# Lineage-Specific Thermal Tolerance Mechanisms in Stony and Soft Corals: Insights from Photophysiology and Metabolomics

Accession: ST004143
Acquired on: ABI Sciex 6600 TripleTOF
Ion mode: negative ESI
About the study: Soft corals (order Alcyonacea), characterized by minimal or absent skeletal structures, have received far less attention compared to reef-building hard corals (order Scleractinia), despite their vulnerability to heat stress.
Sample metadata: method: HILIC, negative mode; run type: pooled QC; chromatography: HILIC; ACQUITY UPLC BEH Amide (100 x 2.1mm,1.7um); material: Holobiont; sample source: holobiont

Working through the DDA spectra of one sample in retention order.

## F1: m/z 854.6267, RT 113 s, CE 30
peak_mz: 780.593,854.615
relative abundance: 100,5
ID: C48H89NO9P-; most likely C46H86NO7P as [M+CH3COO]-. No structure assigned. Class: Glycerophospholipids. (p = 0.94)

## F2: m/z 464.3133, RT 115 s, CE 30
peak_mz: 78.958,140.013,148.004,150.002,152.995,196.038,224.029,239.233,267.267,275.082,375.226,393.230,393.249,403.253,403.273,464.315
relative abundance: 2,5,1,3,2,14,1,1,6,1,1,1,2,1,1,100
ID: Ion formula C23H47NO6P-; adduct and structure open. Class: Glycerophospholipids. (p = 1.00).
Assigned peaks: m/z 78.958 O3P-; m/z 152.995 C3H6O5P-; m/z 196.038 C5H11NO5P-; m/z 267.267 C18H35O-; m/z 464.315 C23H47NO6P- precursor

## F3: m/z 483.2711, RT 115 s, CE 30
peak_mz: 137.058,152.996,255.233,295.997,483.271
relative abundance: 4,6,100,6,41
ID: Lipid: LPG 16:0 (C22H45O9P, [M-H]-).
Assigned peaks: m/z 152.996 C3H6O5P-; m/z 255.233 C16H31O2-; m/z 483.271 C22H44O9P- precursor

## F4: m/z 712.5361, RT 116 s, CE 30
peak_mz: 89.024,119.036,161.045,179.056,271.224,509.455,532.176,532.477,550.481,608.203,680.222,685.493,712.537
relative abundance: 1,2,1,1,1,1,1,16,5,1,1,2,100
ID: Ion formula C40H74NO9-; adduct and structure open. Class: Sphingolipids. (p = 1.00).
Assigned peaks: m/z 89.024 C3H5O3-; m/z 119.036 C4H7O4-; m/z 179.056 C6H11O6-; m/z 532.477 C34H62NO3-; m/z 550.481 C34H64NO4-; m/z 712.537 C40H74NO9- precursor

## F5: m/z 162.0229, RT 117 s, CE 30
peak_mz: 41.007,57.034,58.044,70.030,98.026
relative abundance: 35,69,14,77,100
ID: C5H8NO3S-; most likely C5H9NO3S as [M-H]-. No structure assigned. (p = 0.91).
Ranked candidates for C5H9NO3S [M-H]-: 2-formamido-3-methylsulfanylpropanoic acid, CSCC(NC=O)C(=O)O (in silico), p=10%; 3-formamido-3-methylsulfanylpropanoic acid, CSC(CC(=O)O)NC=O, p=7%; 2-formamido-4-sulfanylbutanoic acid, O=CNC(CCS)C(=O)O (in silico), p=3%; N-acetyl-l-cysteine, CC(=O)NC(CS)C(=O)O, p=3%; other, p=77%
Assigned peaks: m/z 57.034 C3H5O-; m/z 70.030 C3H4NO-; m/z 98.026 C4H4NO2-

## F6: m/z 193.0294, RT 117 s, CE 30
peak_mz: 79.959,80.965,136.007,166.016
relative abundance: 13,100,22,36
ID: C5H9N2O4S-; most likely C5H10N2O4S as [M-H]-. No structure assigned. (p = 0.99).
Assigned peaks: m/z 80.965 HO3S-; m/z 136.007 C3H6NO3S-; m/z 166.016 C4H8NO4S-

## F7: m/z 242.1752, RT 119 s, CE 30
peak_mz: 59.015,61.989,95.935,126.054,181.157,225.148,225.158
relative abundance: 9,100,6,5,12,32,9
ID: Ion formula C13H24NO3-; adduct and structure open. (p = 0.98).
Assigned peaks: m/z 225.148 C13H21O3-

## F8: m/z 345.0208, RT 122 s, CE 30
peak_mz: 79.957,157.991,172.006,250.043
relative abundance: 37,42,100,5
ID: Not annotated.

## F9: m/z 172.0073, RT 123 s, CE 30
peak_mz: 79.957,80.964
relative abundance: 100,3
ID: C6H6NO3S-; most likely C6H7NO3S as [M-H]-. No structure assigned. (p = 0.98).
Ranked candidates for C6H7NO3S [M-H]-: Metanilic acid, Nc1cccc(S(=O)(=O)O)c1, p=31%; Sulfanilic acid, Nc1ccc(S(=O)(=O)O)cc1, p=17%; Aniline-2-sulfonic acid, Nc1ccccc1S(=O)(=O)O, p=11%; 7-azabicyclo[2.2.1]hepta-2,5-diene-2-sulfonic acid, O=S(=O)(O)C1=CC2C=CC1N2, p=3%; other, p=38%

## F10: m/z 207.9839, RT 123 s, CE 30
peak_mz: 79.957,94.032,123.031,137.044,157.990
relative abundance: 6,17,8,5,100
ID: C6H7ClNO3S-; most likely C6H7NO3S as [M+Cl]-. No structure assigned. Another ion of the same compound would help confirm this. (p = 0.91).
Assigned peaks: m/z 157.990 C5H4NO3S-

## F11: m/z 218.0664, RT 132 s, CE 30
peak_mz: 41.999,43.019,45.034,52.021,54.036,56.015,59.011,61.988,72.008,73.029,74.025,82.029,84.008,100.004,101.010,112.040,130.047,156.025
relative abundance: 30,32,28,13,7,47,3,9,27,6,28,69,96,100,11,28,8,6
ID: C8H12NO6-; most likely C8H13NO6 as [M-H]-. No structure assigned. Class: Carboxylic acids and derivatives. (p = 0.90).
Ranked candidates for C8H13NO6 [M-H]-: CCOC(=O)C(=O)NC(C(=O)O)C(C)O (in silico), p=19%; other, p=81%
Assigned peaks: m/z 41.999 CNO-; m/z 43.019 C2H3O-; m/z 45.034 C2H5O-; m/z 54.036 C3H4N-; m/z 56.015 C2H2NO-; m/z 72.008 C2H2NO2-; m/z 73.029 C3H5O2-; m/z 74.025 C2H4NO2-; m/z 82.029 C4H4NO-; m/z 84.008 C3H2NO2-; m/z 100.004 C3H2NO3-; m/z 112.040 C5H6NO2-

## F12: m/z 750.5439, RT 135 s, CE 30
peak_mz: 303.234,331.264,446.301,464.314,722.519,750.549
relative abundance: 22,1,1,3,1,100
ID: C43H77NO7P-; most likely C43H78NO7P as [M-H]-. No structure assigned. Class: Glycerophospholipids. (p = 0.98).
Assigned peaks: m/z 303.234 C20H31O2-; m/z 331.264 C22H35O2-; m/z 464.314 C23H47NO6P-; m/z 750.549 C43H77NO7P- precursor

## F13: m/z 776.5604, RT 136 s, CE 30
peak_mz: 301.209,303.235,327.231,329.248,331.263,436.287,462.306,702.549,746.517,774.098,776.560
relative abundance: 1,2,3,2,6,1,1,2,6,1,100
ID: C45H79NO7P-; most likely C45H80NO7P as [M-H]-. No structure assigned. Class: Glycerophospholipids. (p = 0.90).
Assigned peaks: m/z 303.235 C20H31O2-; m/z 329.248 C22H33O2-; m/z 331.263 C22H35O2-; m/z 746.517 C43H73NO7P-; m/z 776.560 C45H79NO7P- precursor

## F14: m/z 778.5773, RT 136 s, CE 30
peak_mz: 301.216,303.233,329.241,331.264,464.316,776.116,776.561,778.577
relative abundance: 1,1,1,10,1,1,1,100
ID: [M-H]- of PE O-40:5, C45H82NO7P. (p = 0.93).
Assigned peaks: m/z 301.216 C20H29O2-; m/z 303.233 C20H31O2-; m/z 331.264 C22H35O2-; m/z 464.316 C23H47NO6P-; m/z 778.577 C45H81NO7P- precursor

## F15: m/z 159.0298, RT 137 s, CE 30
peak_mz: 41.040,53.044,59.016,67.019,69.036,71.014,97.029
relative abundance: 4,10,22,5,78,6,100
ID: Ion formula C6H7O5-; adduct and structure open. (p = 1.00).
Assigned peaks: m/z 41.040 C3H5-; m/z 67.019 C4H3O-; m/z 69.036 C4H5O-; m/z 71.014 C3H3O2-; m/z 97.029 C5H5O2-

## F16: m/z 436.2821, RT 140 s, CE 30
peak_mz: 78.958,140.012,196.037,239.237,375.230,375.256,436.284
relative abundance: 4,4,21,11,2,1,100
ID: Ion formula C21H43NO6P-; adduct and structure open. (p = 1.00).
Assigned peaks: m/z 78.958 O3P-; m/z 140.012 C2H7NO4P-; m/z 196.037 C5H11NO5P-; m/z 239.237 C16H31O-; m/z 375.230 C19H36O5P-; m/z 436.284 C21H43NO6P- precursor

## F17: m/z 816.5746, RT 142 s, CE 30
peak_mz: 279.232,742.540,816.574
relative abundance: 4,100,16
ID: [M+CH3COO]- of PC 34:2, C42H80NO8P. (p = 0.95)

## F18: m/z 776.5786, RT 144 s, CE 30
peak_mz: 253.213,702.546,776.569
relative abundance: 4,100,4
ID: C42H83NO9P-; most likely C40H80NO7P as [M+CH3COO]-. No structure assigned. Class: Glycerophospholipids. (p = 0.92)

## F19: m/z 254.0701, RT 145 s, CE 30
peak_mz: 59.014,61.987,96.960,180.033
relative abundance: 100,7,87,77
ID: Ion formula probably C8H16NO6S-. Another ion of the same compound would help confirm this. (p = 0.54).
Assigned peaks: m/z 59.014 C2H3O2-; m/z 96.960 HO4S-; m/z 180.033 C5H10NO4S-

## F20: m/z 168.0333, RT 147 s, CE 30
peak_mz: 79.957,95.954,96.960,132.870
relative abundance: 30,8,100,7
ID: C4H10NO4S-; most likely C4H11NO4S as [M-H]-. No structure assigned. Class: Organic sulfuric acids and derivatives. (p = 1.00).
Ranked candidates for C4H11NO4S [M-H]-: [2-(dimethylamino)ethoxy]sulfonic acid, CN(C)CCOS(=O)(=O)O, p=18%; 2-(ethylamino)ethyl hydrogen sulfate, CCNCCOS(=O)(=O)O, p=7%; (2-amino-2-methylpropyl) hydrogen sulfate, CC(C)(N)COS(=O)(=O)O, p=3%; other, p=72%
Assigned peaks: m/z 96.960 HO4S-

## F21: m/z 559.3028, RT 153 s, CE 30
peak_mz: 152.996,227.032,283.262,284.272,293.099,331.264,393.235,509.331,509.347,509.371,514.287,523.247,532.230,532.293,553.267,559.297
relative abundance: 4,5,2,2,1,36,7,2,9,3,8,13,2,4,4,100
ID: lysophosphatidylglycerol; LPG 22:4; C28H49O9P; [M-H]-.
Assigned peaks: m/z 152.996 C3H6O5P-; m/z 283.262 C18H35O2-; m/z 331.264 C22H35O2-; m/z 559.297 C28H48O9P- precursor

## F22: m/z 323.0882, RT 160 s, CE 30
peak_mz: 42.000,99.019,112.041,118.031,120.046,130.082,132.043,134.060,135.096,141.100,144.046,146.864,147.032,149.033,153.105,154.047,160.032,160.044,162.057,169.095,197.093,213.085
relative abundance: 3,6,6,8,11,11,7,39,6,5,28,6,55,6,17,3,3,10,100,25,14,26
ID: Not annotated.

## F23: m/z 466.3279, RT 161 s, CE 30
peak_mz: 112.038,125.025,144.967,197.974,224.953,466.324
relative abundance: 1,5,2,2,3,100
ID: No annotation.

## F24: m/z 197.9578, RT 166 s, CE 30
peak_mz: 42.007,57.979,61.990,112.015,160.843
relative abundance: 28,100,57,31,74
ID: No confident match or formula.

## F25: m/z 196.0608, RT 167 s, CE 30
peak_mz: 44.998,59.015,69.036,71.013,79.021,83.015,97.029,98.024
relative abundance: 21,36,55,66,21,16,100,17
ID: Ion formula C9H10NO4-; adduct and structure open. (p = 0.90).
Assigned peaks: m/z 44.998 CHO2-; m/z 59.015 C2H3O2-; m/z 71.013 C3H3O2-; m/z 83.015 C4H3O2-; m/z 97.029 C5H5O2-; m/z 98.024 C4H4NO2-
